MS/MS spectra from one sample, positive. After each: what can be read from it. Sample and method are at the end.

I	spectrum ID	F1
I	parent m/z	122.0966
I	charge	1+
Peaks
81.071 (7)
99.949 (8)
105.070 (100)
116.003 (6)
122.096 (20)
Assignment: Ion formula C8H12N+; adduct and structure open. Class: Benzene and substituted derivatives. (p = 1.00). Retention 292 s.

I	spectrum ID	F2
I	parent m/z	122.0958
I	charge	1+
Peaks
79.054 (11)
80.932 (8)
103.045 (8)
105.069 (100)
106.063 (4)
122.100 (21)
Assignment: Ion formula C8H12N+; adduct and structure open. (p = 1.00). Retention 297 s.

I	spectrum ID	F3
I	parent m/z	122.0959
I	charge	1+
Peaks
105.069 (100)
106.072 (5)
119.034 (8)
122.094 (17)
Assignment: Ion formula C8H12N+; adduct and structure open. Class: Benzene and substituted derivatives. (p = 1.00). Retention 301 s.

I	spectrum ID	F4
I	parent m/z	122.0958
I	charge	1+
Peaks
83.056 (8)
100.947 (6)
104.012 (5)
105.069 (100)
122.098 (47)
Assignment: Ion formula C8H12N+; adduct and structure open. (p = 1.00). Retention 303 s.

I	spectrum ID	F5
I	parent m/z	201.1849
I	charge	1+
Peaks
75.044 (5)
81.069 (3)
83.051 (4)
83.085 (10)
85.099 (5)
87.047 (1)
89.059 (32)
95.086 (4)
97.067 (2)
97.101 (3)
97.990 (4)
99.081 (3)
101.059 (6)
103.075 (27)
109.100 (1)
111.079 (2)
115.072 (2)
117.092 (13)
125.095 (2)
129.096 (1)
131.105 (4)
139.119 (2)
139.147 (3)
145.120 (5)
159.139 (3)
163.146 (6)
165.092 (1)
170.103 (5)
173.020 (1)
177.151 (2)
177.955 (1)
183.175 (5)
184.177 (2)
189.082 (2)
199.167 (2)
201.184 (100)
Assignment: Ion formula C12H25O2+; adduct and structure open. Class: Fatty Acyls. (p = 1.00). Retention 304 s.

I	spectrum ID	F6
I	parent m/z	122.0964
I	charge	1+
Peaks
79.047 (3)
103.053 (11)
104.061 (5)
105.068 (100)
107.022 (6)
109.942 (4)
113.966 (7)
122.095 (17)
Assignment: Ion formula C8H12N+; adduct and structure open. Class: Benzene and substituted derivatives. (p = 1.00). Retention 307 s.

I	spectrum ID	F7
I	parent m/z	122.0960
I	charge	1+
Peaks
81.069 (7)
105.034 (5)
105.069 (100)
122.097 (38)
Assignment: Ion formula C8H12N+; adduct and structure open. (p = 1.00). Retention 312 s.

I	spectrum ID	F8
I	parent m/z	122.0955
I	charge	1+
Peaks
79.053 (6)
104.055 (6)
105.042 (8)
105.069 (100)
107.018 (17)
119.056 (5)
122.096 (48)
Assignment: Ion formula C8H12N+; adduct and structure open. (p = 0.97). Retention 315 s.

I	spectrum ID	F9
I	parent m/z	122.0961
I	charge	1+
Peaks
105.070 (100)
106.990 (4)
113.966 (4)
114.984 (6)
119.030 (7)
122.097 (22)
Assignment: Ion formula C8H12N+; adduct and structure open. Class: Benzene and substituted derivatives. (p = 1.00). Retention 327 s.

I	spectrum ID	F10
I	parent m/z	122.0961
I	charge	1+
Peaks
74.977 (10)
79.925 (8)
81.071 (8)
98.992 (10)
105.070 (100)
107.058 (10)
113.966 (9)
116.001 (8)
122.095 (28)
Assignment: Ion formula C8H12N+; adduct and structure open. (p = 0.99). Retention 334 s.

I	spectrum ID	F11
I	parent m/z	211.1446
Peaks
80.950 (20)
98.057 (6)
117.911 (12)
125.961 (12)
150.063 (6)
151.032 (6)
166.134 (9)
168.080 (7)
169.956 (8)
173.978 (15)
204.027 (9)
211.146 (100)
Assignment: No annotation. Retention 376 s.

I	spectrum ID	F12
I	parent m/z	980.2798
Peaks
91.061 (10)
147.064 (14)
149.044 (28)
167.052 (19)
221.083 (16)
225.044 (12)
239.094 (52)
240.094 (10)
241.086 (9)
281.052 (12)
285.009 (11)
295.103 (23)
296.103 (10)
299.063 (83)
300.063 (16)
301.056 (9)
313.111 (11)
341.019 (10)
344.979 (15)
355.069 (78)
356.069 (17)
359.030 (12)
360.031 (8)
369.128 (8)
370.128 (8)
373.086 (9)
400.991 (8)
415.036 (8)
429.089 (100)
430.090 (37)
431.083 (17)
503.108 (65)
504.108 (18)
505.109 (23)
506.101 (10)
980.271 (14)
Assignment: No annotation. Retention 432 s.

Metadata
Organism listed for the study: Homo sapiens
Mass spectrometer: maXis
Setting: anaerobic
Method: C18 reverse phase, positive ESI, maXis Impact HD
Strain: Gardnerella vaginalis JCP8151A
Extract: SPE, 100% methanol elution
Material: culture supernatant
Medium: tryptic soy broth
Title: HMP cultures full set
Keywords: bacteria, cultures, gut
